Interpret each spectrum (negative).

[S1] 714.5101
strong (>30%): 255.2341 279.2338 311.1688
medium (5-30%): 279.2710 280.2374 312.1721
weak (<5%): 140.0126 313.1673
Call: Ion C39H73NO8P-, likely [M-H]- of C39H74NO8P; structure open. Retention 5.5 min. CE 30.
Annotated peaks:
140.0126: C2H7NO4P-
255.2341: C16H31O2-
279.2338: C18H31O2-
279.2710: C19H35O-
311.1688: C23H21N-•

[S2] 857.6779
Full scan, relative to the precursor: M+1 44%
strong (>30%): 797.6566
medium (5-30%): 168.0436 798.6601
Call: [M+HCOO]- of SM 42:2;O2, C47H93N2O6P (rule-based lipid annotation). Retention 5.6 min. CE 30.
Annotated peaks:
168.0436: C4H11NO4P-
797.6566: C46H90N2O6P-

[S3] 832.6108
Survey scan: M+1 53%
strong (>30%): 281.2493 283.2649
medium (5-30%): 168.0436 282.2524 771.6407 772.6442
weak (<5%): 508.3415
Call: [M+HCOO]- of PC 36:1, C44H86NO8P. Retention 5.6 min. CE 30.
Annotated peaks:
168.0436: C4H11NO4P-
281.2493: C18H33O2-
283.2649: C18H35O2-
508.3415: C25H51NO7P-

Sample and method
Acquired on: Thermo Orbitrap Exploris 120
Preparation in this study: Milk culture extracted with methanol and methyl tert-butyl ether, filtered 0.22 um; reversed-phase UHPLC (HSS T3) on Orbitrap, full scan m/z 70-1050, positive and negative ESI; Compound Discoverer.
Sample metadata: group: thermophile; method: negative ion mode; treatment: thermophilic isolate inoculated, 55 C for 48 hours; material: sterilized milk culture; strain: isolate FR1
Title: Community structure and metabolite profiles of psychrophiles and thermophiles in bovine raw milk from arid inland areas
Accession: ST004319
